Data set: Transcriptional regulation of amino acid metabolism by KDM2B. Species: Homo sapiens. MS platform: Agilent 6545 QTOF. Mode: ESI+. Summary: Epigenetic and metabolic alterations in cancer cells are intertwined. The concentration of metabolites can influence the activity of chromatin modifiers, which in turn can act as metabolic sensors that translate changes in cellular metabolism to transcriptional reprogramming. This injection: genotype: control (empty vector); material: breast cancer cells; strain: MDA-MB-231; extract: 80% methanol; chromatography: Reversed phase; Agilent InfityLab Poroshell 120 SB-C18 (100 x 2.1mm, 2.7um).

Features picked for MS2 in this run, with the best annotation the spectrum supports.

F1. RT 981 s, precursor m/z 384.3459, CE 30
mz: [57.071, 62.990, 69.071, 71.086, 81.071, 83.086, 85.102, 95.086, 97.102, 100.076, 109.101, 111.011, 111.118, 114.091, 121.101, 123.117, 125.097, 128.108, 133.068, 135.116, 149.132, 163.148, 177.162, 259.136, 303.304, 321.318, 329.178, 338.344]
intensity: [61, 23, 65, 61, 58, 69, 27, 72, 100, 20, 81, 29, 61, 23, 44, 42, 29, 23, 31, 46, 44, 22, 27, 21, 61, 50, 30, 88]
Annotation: Likely formula C23H45NO3 ([M+H]+, ion C23H46NO3+).
Peak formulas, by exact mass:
163.148 C12H19+
128.108 C7H14NO+
125.097 C8H13O+
123.117 C9H15+
121.101 C9H13+
114.091 C6H12NO+
111.118 C8H15+
109.101 C8H13+
100.076 C5H10NO+
97.102 C7H13+
95.086 C7H11+
85.102 C6H13+
83.086 C6H11+
81.071 C6H9+
71.086 C5H11+
69.071 C5H9+
57.071 C4H9+
Candidates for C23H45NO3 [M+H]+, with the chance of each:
23-amino-23-oxotricosanoic acid, NC(=O)CCCCCCCCCCCCCCCCCCCCCC(=O)O 13%
other 87%

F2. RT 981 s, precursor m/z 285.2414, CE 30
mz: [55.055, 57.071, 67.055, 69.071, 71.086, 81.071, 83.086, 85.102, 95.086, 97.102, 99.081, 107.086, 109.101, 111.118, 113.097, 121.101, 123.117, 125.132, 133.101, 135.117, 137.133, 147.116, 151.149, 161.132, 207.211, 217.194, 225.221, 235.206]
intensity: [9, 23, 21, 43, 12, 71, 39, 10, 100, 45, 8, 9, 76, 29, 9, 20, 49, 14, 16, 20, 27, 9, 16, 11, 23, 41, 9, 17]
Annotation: Ion formula C17H33O3+; adduct and structure open.
Peak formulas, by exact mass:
235.206 C16H27O+ (CH6O2 lost)
225.221 C15H29O+ (C2H4O2 lost)
207.211 C15H27+ (C2H6O3 lost)
151.149 C11H19+ (C6H14O3 lost)
137.133 C10H17+ (C7H16O3 lost)
135.117 C10H15+ (C7H18O3 lost)
133.101 C10H13+ (C7H20O3 lost)
125.132 C9H17+ (C8H16O3 lost)
123.117 C9H15+ (C8H18O3 lost)
121.101 C9H13+ (C8H20O3 lost)
113.097 C7H13O+ (C10H20O2 lost)
111.118 C8H15+ (C9H18O3 lost)
109.101 C8H13+ (C9H20O3 lost)
107.086 C8H11+ (C9H22O3 lost)
99.081 C6H11O+ (C11H22O2 lost)
97.102 C7H13+ (C10H20O3 lost)
95.086 C7H11+ (C10H22O3 lost)
85.102 C6H13+
83.086 C6H11+
81.071 C6H9+
71.086 C5H11+
69.071 C5H9+
67.055 C5H7+
57.071 C4H9+
55.055 C4H7+

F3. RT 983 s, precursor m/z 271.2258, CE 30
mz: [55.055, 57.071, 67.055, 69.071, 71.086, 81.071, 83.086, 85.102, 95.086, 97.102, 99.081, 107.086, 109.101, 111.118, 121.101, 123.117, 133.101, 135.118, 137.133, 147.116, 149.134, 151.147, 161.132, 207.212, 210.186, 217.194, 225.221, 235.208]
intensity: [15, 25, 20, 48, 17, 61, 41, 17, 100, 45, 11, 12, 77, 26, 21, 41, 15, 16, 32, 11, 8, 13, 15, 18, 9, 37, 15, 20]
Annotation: Likely formula C16H30O3 ([M+H]+, ion C16H31O3+). Likely class: Fatty Acyls.
Peak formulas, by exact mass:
225.221 C15H29O+ (CH2O2 lost)
207.212 C15H27+ (CH2O2 + H2O lost)
149.134 C11H17+ (C5H14O3 lost)
137.133 C10H17+ (C6H14O3 lost)
135.118 C10H15+ (C6H16O3 lost)
133.101 C10H13+ (C6H18O3 lost)
123.117 C9H15+ (C7H16O3 lost)
121.101 C9H13+ (C7H18O3 lost)
111.118 C8H15+ (C8H16O3 lost)
109.101 C8H13+ (C8H18O3 lost)
107.086 C8H11+ (C8H20O3 lost)
99.081 C6H11O+ (C10H20O2 lost)
97.102 C7H13+ (C9H18O3 lost)
95.086 C7H11+ (C9H20O3 lost)
85.102 C6H13+ (C10H18O3 lost)
83.086 C6H11+ (C10H20O3 lost)
81.071 C6H9+ (C10H22O3 lost)
71.086 C5H11+
69.071 C5H9+
67.055 C5H7+
57.071 C4H9+
55.055 C4H7+

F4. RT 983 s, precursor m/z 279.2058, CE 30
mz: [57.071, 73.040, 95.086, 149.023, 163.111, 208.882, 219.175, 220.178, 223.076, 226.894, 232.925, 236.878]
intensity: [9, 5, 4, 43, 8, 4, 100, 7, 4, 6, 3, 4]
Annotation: Likely formula C16H26N2O2 ([M+H]+, ion C16H27N2O2+). Likely class: Benzene and substituted derivatives.
Peak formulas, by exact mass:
219.175 C15H23O+ (CH4N2O lost)
73.040 C2H5N2O+
57.071 C4H9+
Candidates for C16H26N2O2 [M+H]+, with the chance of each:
(3,5-ditert-butyl-4-hydroxyphenyl)methylurea, CC(C)(C)c1cc(CNC(N)=O)cc(C(C)(C)C)c1O 26%
CN(Cc1cc(C(C)(C)C)c(O)c(C(C)(C)C)c1)N=O (in silico) 12%
other 62%

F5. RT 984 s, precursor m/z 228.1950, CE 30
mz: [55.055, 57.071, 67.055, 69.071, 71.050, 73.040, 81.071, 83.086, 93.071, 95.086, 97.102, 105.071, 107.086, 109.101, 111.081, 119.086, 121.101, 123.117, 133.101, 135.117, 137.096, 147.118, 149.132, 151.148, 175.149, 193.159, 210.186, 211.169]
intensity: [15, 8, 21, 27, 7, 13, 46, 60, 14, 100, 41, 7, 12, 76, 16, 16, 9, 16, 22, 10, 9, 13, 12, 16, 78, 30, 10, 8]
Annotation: Ion formula C13H26NO2+; adduct and structure open. Likely class: Fatty Acyls.
Peak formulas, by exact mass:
210.186 C13H24NO+ (H2O lost)
193.159 C13H21O+ (H2O + NH3 lost)
175.149 C13H19+ (2 H2O + NH3 lost)
151.148 C11H19+ (C2H7NO2 lost)
147.118 C11H15+ (C2H11NO2 lost)
135.117 C10H15+ (C3H11NO2 lost)
133.101 C10H13+ (C3H13NO2 lost)
123.117 C9H15+ (C4H11NO2 lost)
121.101 C9H13+ (C4H13NO2 lost)
119.086 C9H11+ (C4H15NO2 lost)
111.081 C7H11O+ (C6H15NO lost)
109.101 C8H13+ (C5H13NO2 lost)
107.086 C8H11+ (C5H15NO2 lost)
105.071 C8H9+ (C5H17NO2 lost)
97.102 C7H13+ (C6H13NO2 lost)
95.086 C7H11+ (C6H15NO2 lost)
93.071 C7H9+ (C6H17NO2 lost)
83.086 C6H11+ (C7H15NO2 lost)
81.071 C6H9+ (C7H17NO2 lost)
71.050 C4H7O+ (C9H19NO lost)
69.071 C5H9+ (C8H17NO2 lost)
67.055 C5H7+ (C8H19NO2 lost)
57.071 C4H9+ (C9H17NO2 lost)
55.055 C4H7+ (C9H19NO2 lost)

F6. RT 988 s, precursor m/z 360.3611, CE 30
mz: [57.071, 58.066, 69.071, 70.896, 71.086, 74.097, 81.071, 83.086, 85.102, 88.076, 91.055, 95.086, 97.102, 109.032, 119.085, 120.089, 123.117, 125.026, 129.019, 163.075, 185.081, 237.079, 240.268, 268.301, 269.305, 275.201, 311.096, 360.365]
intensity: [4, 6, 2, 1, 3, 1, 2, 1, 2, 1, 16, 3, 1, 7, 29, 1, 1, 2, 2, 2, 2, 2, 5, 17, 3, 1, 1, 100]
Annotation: Ion formula C25H46N+; adduct and structure open.
Peak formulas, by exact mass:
360.365 C25H46N+ (precursor)
268.301 C18H38N+ (C7H8 lost)
119.085 C9H11+
95.086 C7H11+
91.055 C7H7+
85.102 C6H13+
83.086 C6H11+
81.071 C6H9+
71.086 C5H11+
69.071 C5H9+
58.066 C3H8N+
57.071 C4H9+

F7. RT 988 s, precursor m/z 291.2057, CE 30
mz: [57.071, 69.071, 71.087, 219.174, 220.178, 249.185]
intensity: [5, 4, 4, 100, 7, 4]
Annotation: Not annotated.

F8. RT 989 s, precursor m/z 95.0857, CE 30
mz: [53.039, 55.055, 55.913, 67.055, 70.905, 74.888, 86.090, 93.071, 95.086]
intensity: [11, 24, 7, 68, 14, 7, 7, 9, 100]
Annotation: Ion formula C7H11+; adduct and structure open.
Peak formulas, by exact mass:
95.086 C7H11+ (precursor)
67.055 C5H7+ (C2H4 lost)
55.055 C4H7+ (C3H4 lost)
53.039 C4H5+ (C3H6 lost)

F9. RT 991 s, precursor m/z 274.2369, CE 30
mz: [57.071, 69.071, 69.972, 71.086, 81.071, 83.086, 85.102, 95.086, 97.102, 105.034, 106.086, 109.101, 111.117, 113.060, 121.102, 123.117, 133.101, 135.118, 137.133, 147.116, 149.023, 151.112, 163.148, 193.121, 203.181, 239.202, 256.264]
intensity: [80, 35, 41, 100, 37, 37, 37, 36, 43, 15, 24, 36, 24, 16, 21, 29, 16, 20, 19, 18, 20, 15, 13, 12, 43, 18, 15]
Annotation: Ion formula C15H32NO3+; adduct and structure open.
Peak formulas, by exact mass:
239.202 C15H27O2+ (H2O + NH3 lost)
203.181 C15H23+ (H9NO3 lost)
163.148 C12H19+ (C3H13NO3 lost)
137.133 C10H17+ (C5H15NO3 lost)
135.118 C10H15+ (C5H17NO3 lost)
133.101 C10H13+ (C5H19NO3 lost)
123.117 C9H15+ (C6H17NO3 lost)
121.102 C9H13+ (C6H19NO3 lost)
113.060 C6H9O2+ (C9H23NO lost)
111.117 C8H15+ (C7H17NO3 lost)
109.101 C8H13+ (C7H19NO3 lost)
97.102 C7H13+ (C8H19NO3 lost)
95.086 C7H11+ (C8H21NO3 lost)
85.102 C6H13+ (C9H19NO3 lost)
83.086 C6H11+ (C9H21NO3 lost)
81.071 C6H9+ (C9H23NO3 lost)
71.086 C5H11+
69.071 C5H9+
57.071 C4H9+

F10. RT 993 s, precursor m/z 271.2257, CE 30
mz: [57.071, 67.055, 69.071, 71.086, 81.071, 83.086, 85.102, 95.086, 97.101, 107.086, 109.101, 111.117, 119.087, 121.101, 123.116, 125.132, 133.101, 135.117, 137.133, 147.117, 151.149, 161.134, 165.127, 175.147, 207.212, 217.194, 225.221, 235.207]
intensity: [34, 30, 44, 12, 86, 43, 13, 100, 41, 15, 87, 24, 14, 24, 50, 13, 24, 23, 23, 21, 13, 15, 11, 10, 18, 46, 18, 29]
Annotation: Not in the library, but it fragments like FA 18:2;O offset by -26.0157 = -C2H2. Formula C16H30O3, [M+H]+. Likely change: C2H2 fewer. The link is tentative.
Peak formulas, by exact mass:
235.207 C16H27O+ (2 H2O lost)
147.117 C11H15+ (C5H16O3 lost)
137.133 C10H17+ (C6H14O3 lost)
135.117 C10H15+ (C6H16O3 lost)
133.101 C10H13+ (C6H18O3 lost)
123.116 C9H15+ (C7H16O3 lost)
121.101 C9H13+ (C7H18O3 lost)
119.087 C9H11+ (C7H20O3 lost)
111.117 C8H15+ (C8H16O3 lost)
109.101 C8H13+ (C8H18O3 lost)
107.086 C8H11+ (C8H20O3 lost)
97.101 C7H13+ (C9H18O3 lost)
95.086 C7H11+ (C9H20O3 lost)
85.102 C6H13+ (C10H18O3 lost)
83.086 C6H11+ (C10H20O3 lost)
81.071 C6H9+ (C10H22O3 lost)
71.086 C5H11+
69.071 C5H9+
67.055 C5H7+
57.071 C4H9+

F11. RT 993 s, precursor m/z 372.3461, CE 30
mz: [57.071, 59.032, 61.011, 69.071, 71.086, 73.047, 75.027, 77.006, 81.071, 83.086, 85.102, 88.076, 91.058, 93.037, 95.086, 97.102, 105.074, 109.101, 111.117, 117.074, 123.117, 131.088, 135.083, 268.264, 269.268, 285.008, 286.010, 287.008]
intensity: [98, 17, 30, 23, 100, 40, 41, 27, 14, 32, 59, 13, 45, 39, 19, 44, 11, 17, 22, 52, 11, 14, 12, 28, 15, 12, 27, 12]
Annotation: Ion formula C22H46NO3+; adduct and structure open.
Peak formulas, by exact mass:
268.264 C17H34NO+ (C5H12O2 lost)
123.117 C9H15+
111.117 C8H15+
109.101 C8H13+
97.102 C7H13+
95.086 C7H11+
85.102 C6H13+
83.086 C6H11+
81.071 C6H9+
71.086 C5H11+
69.071 C5H9+
57.071 C4H9+

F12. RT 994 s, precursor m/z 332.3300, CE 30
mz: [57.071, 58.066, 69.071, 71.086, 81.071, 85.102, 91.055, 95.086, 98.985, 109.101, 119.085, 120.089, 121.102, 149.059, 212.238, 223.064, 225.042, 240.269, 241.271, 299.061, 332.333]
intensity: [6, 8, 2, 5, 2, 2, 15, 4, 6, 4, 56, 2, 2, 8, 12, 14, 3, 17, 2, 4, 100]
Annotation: Ion formula C23H42N+; adduct and structure open.
Peak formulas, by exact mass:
332.333 C23H42N+ (precursor)
240.269 C16H34N+ (C7H8 lost)
212.238 C14H30N+ (C9H12 lost)
119.085 C9H11+
109.101 C8H13+
95.086 C7H11+
91.055 C7H7+
71.086 C5H11+
58.066 C3H8N+
57.071 C4H9+
